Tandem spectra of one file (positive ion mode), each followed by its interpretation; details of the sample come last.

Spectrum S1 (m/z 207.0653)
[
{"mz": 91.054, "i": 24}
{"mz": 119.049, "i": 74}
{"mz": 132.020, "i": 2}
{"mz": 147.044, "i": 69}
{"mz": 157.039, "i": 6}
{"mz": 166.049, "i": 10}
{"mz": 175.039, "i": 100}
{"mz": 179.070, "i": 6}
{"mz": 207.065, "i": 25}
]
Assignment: The ion is C11H11O4+. Retention time: 2.5 min.
Peak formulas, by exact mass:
- 91.054 = C7H7+ (C4H4O4 lost)
- 119.049 = C8H7O+ (C3H4O3 lost)
- 147.044 = C9H7O2+ (C2H4O2 lost)
- 175.039 = C10H7O3+ (CH4O lost)
- 179.070 = C10H11O3+ (CO lost)
- 207.065 = C11H11O4+ precursor

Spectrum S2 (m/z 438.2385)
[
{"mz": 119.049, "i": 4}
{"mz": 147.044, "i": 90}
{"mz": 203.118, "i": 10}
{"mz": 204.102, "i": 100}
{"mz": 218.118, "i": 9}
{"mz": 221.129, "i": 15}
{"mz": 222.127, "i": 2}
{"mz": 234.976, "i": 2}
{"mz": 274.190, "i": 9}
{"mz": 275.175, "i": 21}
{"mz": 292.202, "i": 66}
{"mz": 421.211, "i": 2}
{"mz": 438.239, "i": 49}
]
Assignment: Formula C25H31N3O4, ion [M+H]+. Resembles Dicoumaroyl Spermidine (c1cc(C=CC(=O)NCCCCNCCCNC(=O)C=Cc2ccc(O)cc2)ccc1O) but not peak for peak; possibly an isomer. Retention time: 2.6 min.
Peak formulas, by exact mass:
- 119.049 = C8H7O+
- 147.044 = C9H7O2+
- 203.118 = C12H15N2O+
- 204.102 = C12H14NO2+
- 221.129 = C12H17N2O2+
- 274.190 = C16H24N3O+ (C9H8O3 lost)
- 275.175 = C16H23N2O2+ (C9H9NO2 lost)
- 292.202 = C16H26N3O2+ (C9H6O2 lost)
- 421.211 = C25H29N2O4+ (NH3 lost)
- 438.239 = C25H32N3O4+ precursor

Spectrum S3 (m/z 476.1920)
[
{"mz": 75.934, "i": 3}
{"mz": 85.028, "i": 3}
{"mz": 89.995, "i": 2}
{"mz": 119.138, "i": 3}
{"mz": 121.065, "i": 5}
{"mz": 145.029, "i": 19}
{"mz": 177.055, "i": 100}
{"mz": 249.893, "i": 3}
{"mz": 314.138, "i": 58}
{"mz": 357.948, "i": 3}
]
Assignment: C24H30NO9+; most likely C24H29NO9 as [M+H]+. No structure assigned. Retention time: 2.6 min.
Chance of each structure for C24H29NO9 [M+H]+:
- COc1cc(C=CC(=O)NCCc2ccc(O)cc2)ccc1OC1OC(CO)C(O)C(O)C1O, p=47%
- N-feruloyl tyramine-4-O-glucoside, COc1cc(C=CC(=O)NCCc2ccc(OC3OC(CO)C(O)C(O)C3O)cc2)ccc1O, p=30%
- not listed, p=23%
Peak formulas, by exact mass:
- 121.065 = C8H9O+
- 145.029 = C9H5O2+
- 177.055 = C10H9O3+
- 314.138 = C18H20NO4+ (C6H10O5 lost)

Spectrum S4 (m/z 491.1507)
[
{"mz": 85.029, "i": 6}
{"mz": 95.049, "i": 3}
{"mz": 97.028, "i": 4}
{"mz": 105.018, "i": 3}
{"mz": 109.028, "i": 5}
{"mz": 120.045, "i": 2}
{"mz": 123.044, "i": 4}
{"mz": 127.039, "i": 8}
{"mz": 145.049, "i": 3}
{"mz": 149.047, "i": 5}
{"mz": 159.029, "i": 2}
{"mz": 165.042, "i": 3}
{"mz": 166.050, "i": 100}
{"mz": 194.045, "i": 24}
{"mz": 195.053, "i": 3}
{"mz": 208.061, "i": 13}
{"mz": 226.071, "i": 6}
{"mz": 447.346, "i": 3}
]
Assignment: C19H27N2O13+; most likely C19H23NO13 as [M+NH4]+. No structure assigned. Class: Organooxygen compounds. Retention time: 2.7 min.
Chance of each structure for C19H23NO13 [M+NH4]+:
- COc1ccc2c(c1)OC(OC1OC(COC(=O)CC(=O)O)C(O)C(O)C1O)C(=O)N2OC (in silico), p=15%
- not listed, p=85%
Peak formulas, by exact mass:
- 85.029 = C4H5O2+
- 109.028 = C6H5O2+
- 127.039 = C6H7O3+
- 166.050 = C8H8NO3+
- 194.045 = C9H8NO4+
- 208.061 = C10H10NO4+
- 226.071 = C10H12NO5+

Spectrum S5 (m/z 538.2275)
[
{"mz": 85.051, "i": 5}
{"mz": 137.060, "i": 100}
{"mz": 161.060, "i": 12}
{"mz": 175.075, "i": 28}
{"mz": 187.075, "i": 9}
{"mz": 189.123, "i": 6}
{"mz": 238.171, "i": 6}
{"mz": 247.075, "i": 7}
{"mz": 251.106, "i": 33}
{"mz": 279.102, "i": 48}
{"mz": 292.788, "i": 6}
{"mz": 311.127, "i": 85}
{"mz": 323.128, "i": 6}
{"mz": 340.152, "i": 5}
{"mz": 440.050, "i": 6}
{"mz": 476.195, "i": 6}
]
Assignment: [M+NH4]+ of C26H32O11. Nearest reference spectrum Dehydrodiconiferyl alcohol 4-O-beta-D-glucopyranoside, COc1cc(C2Oc3c(OC)cc(C=CCO)cc3C2CO)ccc1OC1OC(CO)C(O)C(O)C1O; the fit is partial, so an isomer is as likely. Retention time: 2.7 min.
Peak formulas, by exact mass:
- 137.060 = C8H9O2+
- 161.060 = C10H9O2+
- 175.075 = C11H11O2+
- 187.075 = C12H11O2+
- 247.075 = C17H11O2+
- 251.106 = C17H15O2+
- 279.102 = C18H15O3+
- 311.127 = C19H19O4+

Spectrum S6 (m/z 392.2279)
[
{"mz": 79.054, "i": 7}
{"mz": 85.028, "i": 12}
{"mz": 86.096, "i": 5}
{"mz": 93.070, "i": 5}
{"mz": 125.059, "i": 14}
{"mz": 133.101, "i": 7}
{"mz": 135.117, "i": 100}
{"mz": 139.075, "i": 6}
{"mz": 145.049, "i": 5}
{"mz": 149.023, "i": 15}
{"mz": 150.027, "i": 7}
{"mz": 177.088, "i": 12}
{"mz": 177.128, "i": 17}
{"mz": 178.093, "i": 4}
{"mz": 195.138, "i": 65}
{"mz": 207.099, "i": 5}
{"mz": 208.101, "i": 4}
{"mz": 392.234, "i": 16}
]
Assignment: Formula C18H30O8, ion [M+NH4]+. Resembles 2-[2-[(Z)-pent-2-enyl]-3-[3,4,5-trihydroxy-6-(hydroxymethyl)oxan-2-yl]oxycyclopentyl]acetic acid (C1CC(OC2OC(CO)C(O)C(O)C2O)C(CC=CCC)C1CC(=O)O) but not peak for peak; possibly an isomer. Retention time: 2.9 min.
Peak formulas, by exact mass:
- 85.028 = C4H5O2+
- 125.059 = C7H9O2+
- 133.101 = C10H13+
- 135.117 = C10H15+
- 139.075 = C8H11O2+
- 145.049 = C6H9O4+
- 177.128 = C12H17O+
- 195.138 = C12H19O2+ (C6H15NO6 lost)

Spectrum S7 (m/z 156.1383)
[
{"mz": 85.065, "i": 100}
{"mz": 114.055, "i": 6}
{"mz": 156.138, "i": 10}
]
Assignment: The ion is C9H18NO+. Retention time: 2.9 min.
Peak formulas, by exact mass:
- 85.065 = C5H9O+ (C4H9N lost)
- 156.138 = C9H18NO+ precursor

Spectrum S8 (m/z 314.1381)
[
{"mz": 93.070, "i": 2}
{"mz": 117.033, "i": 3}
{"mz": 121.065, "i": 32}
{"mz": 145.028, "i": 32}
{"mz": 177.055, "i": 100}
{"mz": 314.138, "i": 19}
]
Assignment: [M+H]+, C18H19NO4, C(Cc1ccc(O)cc1)NC(=O)C=Cc1ccc(O)c(OC)c1, feruloyltyramine [level 2]. Retention time: 3.0 min.
Peak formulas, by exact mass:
- 93.070 = C7H9+
- 117.033 = C8H5O+ (C10H15NO3 lost)
- 121.065 = C8H9O+ (piece *CCc1ccc(O)cc1)
- 145.028 = C9H5O2+ (C9H15NO2 lost)
- 177.055 = C10H9O3+ feruloyl acylium
- 314.138 = C18H20NO4+ precursor

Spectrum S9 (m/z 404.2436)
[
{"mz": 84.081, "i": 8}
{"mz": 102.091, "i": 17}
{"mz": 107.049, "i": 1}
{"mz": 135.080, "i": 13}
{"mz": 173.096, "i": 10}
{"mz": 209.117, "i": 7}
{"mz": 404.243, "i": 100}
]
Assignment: C23H34NO5+; most likely C23H33NO5 as [M+H]+. No structure assigned. Class: Benzene and substituted derivatives. Retention time: 3.1 min.
Chance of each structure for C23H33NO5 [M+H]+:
- CN(C)CC(O)COc1ccc(C(C)(C)c2ccc(OCC(O)CO)cc2)cc1 (in silico), p=10%
- CCNCC(O)COc1ccc(C(C)(C)c2ccc(OCC(O)CO)cc2)cc1 (in silico), p=9%
- not listed, p=81%
Peak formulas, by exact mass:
- 84.081 = C5H10N+
- 102.091 = C5H12NO+
- 135.080 = C9H11O+
- 173.096 = C12H13O+
- 209.117 = C12H17O3+ (C11H17NO2 lost)
- 404.243 = C23H34NO5+ precursor

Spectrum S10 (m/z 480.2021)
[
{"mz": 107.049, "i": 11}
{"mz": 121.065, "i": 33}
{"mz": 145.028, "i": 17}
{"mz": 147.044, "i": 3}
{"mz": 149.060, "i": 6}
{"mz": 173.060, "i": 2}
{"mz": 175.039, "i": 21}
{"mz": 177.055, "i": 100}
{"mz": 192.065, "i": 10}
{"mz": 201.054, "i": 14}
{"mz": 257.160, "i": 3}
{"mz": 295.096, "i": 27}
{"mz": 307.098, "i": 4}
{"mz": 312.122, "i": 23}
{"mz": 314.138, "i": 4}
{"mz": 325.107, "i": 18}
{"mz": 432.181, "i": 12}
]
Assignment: C27H30NO7+; most likely C27H29NO7 as [M+H]+. No structure assigned. Retention time: 3.1 min.
Chance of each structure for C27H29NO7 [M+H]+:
- COc1cc(C=CC(=O)NCCc2ccc(O)cc2)ccc1OC(CO)C(O)c1ccc(O)cc1 (in silico), p=16%
- not listed, p=84%
Peak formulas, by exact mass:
- 107.049 = C7H7O+
- 121.065 = C8H9O+
- 145.028 = C9H5O2+
- 149.060 = C9H9O2+
- 175.039 = C10H7O3+
- 177.055 = C10H9O3+
- 192.065 = C10H10NO3+
- 201.054 = C12H9O3+
- 295.096 = C18H15O4+ (C9H15NO3 lost)
- 307.098 = C19H15O4+ (C8H15NO3 lost)
- 312.122 = C18H18NO4+ (C9H12O3 lost)
- 325.107 = C19H17O5+ (C8H13NO2 lost)
- 432.181 = C26H26NO5+ (CH4O2 lost)

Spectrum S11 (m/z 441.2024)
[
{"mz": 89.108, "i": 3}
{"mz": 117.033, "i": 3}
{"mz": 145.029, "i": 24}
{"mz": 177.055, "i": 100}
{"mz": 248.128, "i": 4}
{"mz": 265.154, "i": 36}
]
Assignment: [M+H]+ of C24H28N2O6. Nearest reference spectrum Diferuloyl putrescine, COc1cc(C=CC(=O)NCCCCNC(=O)C=Cc2ccc(O)c(OC)c2)ccc1O; the fit is partial, so an isomer is as likely. Retention time: 3.1 min.
Peak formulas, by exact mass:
- 117.033 = C8H5O+
- 145.029 = C9H5O2+
- 177.055 = C10H9O3+
- 248.128 = C14H18NO3+ (C10H11NO3 lost)
- 265.154 = C14H21N2O3+ (C10H8O3 lost)

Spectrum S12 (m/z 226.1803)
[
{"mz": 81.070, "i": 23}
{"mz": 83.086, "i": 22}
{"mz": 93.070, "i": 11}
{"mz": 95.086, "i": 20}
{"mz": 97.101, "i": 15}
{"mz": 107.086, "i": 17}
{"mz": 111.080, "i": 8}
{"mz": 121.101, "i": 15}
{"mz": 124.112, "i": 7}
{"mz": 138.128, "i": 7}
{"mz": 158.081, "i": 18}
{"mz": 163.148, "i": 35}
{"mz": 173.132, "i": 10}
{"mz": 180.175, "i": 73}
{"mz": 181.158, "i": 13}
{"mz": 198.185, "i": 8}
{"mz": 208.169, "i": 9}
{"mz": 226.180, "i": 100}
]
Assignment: Level 3: related to the [M+H-H2O]+ ion of Brassylic acid, O=C(O)CCCCCCCCCCCC(=O)O, with +HN -O (-0.9840 Da). That gives C13H24NO2+. Treat the relationship as a lead only. Retention time: 3.8 min.
Peak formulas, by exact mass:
- 81.070 = C6H9+ (C7H15NO2 lost)
- 83.086 = C6H11+ (C7H13NO2 lost)
- 93.070 = C7H9+ (C6H15NO2 lost)
- 95.086 = C7H11+ (C6H13NO2 lost)
- 97.101 = C7H13+ (C6H11NO2 lost)
- 107.086 = C8H11+ (C5H13NO2 lost)
- 111.080 = C7H11O+ (C6H13NO lost)
- 121.101 = C9H13+ (C4H11NO2 lost)
- 124.112 = C8H14N+ (C5H10O2 lost)
- 138.128 = C9H16N+ (C4H8O2 lost)
- 163.148 = C12H19+ (CH5NO2 lost)
- 173.132 = C13H17+ (2 H2O + NH3 lost)
- 180.175 = C12H22N+ (CH2O2 lost)
- 181.158 = C12H21O+ (CH3NO lost)
- 208.169 = C13H22NO+ (H2O lost)
- 226.180 = C13H24NO2+ precursor

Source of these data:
Sample origin: Zea mays
Mass spectrometer: Q-Exactive
Preparation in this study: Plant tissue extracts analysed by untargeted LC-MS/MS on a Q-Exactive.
Treatment: uninoculated control
Material: root
Time: time point T1
Project: Corn Time Laps II
Tags: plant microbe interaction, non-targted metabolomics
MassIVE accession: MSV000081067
